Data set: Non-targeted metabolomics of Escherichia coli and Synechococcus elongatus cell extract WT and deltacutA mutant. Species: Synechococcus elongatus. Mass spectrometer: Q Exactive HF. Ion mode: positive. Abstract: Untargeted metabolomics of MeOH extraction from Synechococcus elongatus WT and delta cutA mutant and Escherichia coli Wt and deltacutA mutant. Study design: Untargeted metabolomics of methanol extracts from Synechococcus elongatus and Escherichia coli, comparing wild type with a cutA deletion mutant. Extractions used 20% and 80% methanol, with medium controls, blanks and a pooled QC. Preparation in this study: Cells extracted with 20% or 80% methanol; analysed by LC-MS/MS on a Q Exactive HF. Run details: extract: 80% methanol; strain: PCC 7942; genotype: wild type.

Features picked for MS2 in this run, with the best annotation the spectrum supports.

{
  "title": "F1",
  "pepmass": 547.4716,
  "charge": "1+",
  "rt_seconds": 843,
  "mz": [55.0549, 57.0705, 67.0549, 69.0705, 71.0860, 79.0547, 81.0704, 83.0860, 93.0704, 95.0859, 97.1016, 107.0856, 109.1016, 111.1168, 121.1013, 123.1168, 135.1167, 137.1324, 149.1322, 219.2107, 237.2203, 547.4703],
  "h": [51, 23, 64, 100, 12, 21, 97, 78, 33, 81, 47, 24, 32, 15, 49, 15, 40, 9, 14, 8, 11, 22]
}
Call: Likely formula C35H64O5 ([M+H-H2O]+, ion C35H63O4+).
Peak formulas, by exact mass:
  55.0549: C4H7+
  57.0705: C4H9+
  67.0549: C5H7+
  69.0705: C5H9+
  71.0860: C5H11+
  79.0547: C6H7+
  81.0704: C6H9+
  83.0860: C6H11+
  93.0704: C7H9+
  95.0859: C7H11+
  97.1016: C7H13+
  107.0856: C8H11+
  109.1016: C8H13+
  111.1168: C8H15+
  121.1013: C9H13+
  123.1168: C9H15+
  135.1167: C10H15+
  137.1324: C10H17+
  149.1322: C11H17+
  219.2107: C16H27+
  547.4703: precursor

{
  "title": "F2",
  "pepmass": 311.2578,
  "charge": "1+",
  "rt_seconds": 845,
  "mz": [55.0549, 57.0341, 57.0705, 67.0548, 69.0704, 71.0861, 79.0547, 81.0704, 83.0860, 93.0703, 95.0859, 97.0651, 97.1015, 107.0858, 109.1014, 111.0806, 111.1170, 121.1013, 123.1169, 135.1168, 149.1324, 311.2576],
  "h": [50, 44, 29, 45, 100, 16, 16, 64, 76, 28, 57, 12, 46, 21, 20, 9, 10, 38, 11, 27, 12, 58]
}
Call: The ion is C19H35O3+. Likely class: Glycerolipids.
Peak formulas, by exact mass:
  55.0549: C4H7+
  57.0341: C3H5O+
  57.0705: C4H9+
  67.0548: C5H7+
  69.0704: C5H9+
  71.0861: C5H11+
  79.0547: C6H7+
  81.0704: C6H9+
  83.0860: C6H11+
  93.0703: C7H9+
  95.0859: C7H11+
  97.0651: C6H9O+
  97.1015: C7H13+
  107.0858: C8H11+
  109.1014: C8H13+
  111.0806: C7H11O+
  111.1170: C8H15+
  121.1013: C9H13+
  123.1169: C9H15+
  135.1168: C10H15+
  149.1324: C11H17+
  311.2576: precursor

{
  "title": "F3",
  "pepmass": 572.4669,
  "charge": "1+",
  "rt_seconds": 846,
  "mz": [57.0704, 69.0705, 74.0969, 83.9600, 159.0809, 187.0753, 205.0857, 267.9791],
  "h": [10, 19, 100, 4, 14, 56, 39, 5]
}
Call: Formula only (level 4): ion C36H62NO4+; adduct uncertain.
Peak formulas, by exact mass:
  57.0704: C4H9+
  69.0705: C5H9+
  159.0809: C11H11O+
  187.0753: C12H11O2+
  205.0857: C12H13O3+

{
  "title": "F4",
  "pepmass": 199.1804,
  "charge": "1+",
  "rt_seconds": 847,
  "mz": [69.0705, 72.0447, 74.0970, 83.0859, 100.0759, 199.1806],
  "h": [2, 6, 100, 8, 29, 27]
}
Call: Likely formula C11H22N2O ([M+H]+, ion C11H23N2O+).
Peak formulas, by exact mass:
  72.0447: C3H6NO+
  74.0970: C4H12N+
  83.0859: C6H11+
  100.0759: C5H10NO+ (loss of C6H13N)
  199.1806: precursor
Candidates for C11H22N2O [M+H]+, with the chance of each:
  3-cyclohexyl-1,1-diethylurea, CCN(CC)C(=O)NC1CCCCC1 0.20
  something else 0.80

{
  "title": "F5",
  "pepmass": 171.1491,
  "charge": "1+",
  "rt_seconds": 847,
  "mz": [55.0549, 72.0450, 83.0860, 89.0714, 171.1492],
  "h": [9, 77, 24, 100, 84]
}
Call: Likely formula C9H18N2O ([M+H]+, ion C9H19N2O+).
Peak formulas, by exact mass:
  55.0549: C4H7+
  72.0450: C3H6NO+ (loss of C6H13N)
  83.0860: C6H11+ (loss of C3H8N2O)
  89.0714: C3H9N2O+ (loss of C6H10)
  171.1492: precursor
Candidates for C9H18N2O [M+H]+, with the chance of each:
  3-Cyclohexyl-1,1-dimethylurea, CN(C)C(=O)NC1CCCCC1 0.28
  something else 0.72

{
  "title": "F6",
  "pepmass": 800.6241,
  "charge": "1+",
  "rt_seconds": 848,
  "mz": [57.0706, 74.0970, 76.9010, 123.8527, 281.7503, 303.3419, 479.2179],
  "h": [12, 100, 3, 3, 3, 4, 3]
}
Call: Unassigned.

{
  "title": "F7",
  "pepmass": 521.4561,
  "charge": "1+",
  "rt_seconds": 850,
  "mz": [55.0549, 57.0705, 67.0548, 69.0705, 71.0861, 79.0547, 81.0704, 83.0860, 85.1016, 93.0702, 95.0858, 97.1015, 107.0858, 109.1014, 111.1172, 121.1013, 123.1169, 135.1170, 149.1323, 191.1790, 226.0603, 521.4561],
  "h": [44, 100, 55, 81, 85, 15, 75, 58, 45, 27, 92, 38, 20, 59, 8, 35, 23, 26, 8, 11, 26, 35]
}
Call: Likely formula C33H62O5 ([M+H-H2O]+, ion C33H61O4+).
Peak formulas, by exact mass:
  55.0549: C4H7+
  57.0705: C4H9+
  67.0548: C5H7+
  69.0705: C5H9+
  71.0861: C5H11+
  79.0547: C6H7+
  81.0704: C6H9+
  83.0860: C6H11+
  85.1016: C6H13+
  93.0702: C7H9+
  95.0858: C7H11+
  97.1015: C7H13+
  107.0858: C8H11+
  109.1014: C8H13+
  111.1172: C8H15+
  121.1013: C9H13+
  123.1169: C9H15+
  135.1170: C10H15+
  149.1323: C11H17+
  191.1790: C14H23+
  521.4561: precursor

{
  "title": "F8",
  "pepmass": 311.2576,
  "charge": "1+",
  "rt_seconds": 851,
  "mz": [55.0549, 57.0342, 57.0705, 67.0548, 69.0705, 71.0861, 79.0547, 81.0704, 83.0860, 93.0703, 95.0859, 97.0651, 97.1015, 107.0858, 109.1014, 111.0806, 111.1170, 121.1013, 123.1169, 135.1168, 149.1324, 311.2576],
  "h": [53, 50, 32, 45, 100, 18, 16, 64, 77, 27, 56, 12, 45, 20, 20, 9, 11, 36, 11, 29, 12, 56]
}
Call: The ion is C19H35O3+. Likely class: Glycerolipids.
Peak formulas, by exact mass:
  55.0549: C4H7+
  57.0342: C3H5O+
  57.0705: C4H9+
  67.0548: C5H7+
  69.0705: C5H9+
  71.0861: C5H11+
  79.0547: C6H7+
  81.0704: C6H9+
  83.0860: C6H11+
  93.0703: C7H9+
  95.0859: C7H11+
  97.0651: C6H9O+
  97.1015: C7H13+
  107.0858: C8H11+
  109.1014: C8H13+
  111.0806: C7H11O+
  111.1170: C8H15+
  121.1013: C9H13+
  123.1169: C9H15+
  135.1168: C10H15+
  149.1324: C11H17+
  311.2576: precursor

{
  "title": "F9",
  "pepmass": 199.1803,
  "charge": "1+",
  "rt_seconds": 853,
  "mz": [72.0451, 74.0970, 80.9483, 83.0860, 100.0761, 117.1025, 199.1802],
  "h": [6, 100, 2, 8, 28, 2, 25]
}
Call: Likely formula C11H22N2O ([M+H]+, ion C11H23N2O+). Likely class: Organic carbonic acids and derivatives.
Peak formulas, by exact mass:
  72.0451: C3H6NO+
  74.0970: C4H12N+
  83.0860: C6H11+
  100.0761: C5H10NO+ (loss of C6H13N)
  199.1802: precursor
Candidates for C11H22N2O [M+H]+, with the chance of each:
  3-cyclohexyl-1,1-diethylurea, CCN(CC)C(=O)NC1CCCCC1 0.20
  something else 0.80

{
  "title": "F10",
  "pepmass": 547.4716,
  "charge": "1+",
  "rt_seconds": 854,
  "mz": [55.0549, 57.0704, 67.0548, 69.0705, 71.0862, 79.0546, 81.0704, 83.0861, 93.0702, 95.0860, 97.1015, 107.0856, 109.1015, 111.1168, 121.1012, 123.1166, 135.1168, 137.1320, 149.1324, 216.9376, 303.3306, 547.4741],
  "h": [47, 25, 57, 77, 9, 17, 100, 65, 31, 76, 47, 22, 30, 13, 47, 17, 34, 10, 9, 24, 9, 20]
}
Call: Likely formula C35H64O5 ([M+H-H2O]+, ion C35H63O4+).
Peak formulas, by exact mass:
  55.0549: C4H7+
  57.0704: C4H9+
  67.0548: C5H7+
  69.0705: C5H9+
  71.0862: C5H11+
  79.0546: C6H7+
  81.0704: C6H9+
  83.0861: C6H11+
  93.0702: C7H9+
  95.0860: C7H11+
  97.1015: C7H13+
  107.0856: C8H11+
  109.1015: C8H13+
  111.1168: C8H15+
  121.1012: C9H13+
  123.1166: C9H15+
  135.1168: C10H15+
  137.1320: C10H17+
  149.1324: C11H17+
  547.4741: precursor

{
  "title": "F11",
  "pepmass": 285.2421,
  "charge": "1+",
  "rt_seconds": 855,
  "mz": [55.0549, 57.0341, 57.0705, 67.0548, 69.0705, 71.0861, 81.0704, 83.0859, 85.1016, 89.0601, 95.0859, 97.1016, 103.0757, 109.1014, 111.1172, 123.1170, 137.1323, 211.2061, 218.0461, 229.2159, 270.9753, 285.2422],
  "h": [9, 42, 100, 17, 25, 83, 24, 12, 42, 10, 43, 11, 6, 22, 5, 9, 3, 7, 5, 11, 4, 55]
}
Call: The ion is C17H33O3+.
Peak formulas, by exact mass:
  55.0549: C4H7+
  57.0341: C3H5O+
  57.0705: C4H9+
  67.0548: C5H7+
  69.0705: C5H9+
  71.0861: C5H11+
  81.0704: C6H9+
  83.0859: C6H11+
  85.1016: C6H13+
  95.0859: C7H11+
  97.1016: C7H13+
  103.0757: C5H11O2+
  109.1014: C8H13+
  111.1172: C8H15+
  123.1170: C9H15+
  211.2061: C14H27O+ (loss of C3H6O2)
  229.2159: C14H29O2+ (loss of C3H4O)
  285.2422: precursor

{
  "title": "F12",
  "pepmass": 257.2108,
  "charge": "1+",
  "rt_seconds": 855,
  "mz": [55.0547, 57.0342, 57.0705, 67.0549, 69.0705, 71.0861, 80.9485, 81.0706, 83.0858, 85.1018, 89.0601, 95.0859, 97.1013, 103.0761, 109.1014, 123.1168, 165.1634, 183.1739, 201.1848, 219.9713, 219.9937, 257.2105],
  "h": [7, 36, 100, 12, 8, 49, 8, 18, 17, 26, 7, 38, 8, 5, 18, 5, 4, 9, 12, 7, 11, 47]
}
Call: The ion is C15H29O3+. Likely class: Glycerolipids.
Peak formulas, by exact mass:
  55.0547: C4H7+
  57.0342: C3H5O+
  57.0705: C4H9+
  67.0549: C5H7+
  69.0705: C5H9+
  71.0861: C5H11+
  81.0706: C6H9+
  83.0858: C6H11+
  85.1018: C6H13+
  95.0859: C7H11+
  97.1013: C7H13+
  103.0761: C5H11O2+
  109.1014: C8H13+
  123.1168: C9H15+
  165.1634: C12H21+ (loss of C3H8O3)
  183.1739: C12H23O+ (loss of C3H6O2)
  201.1848: C12H25O2+ (loss of C3H4O)
  257.2105: precursor
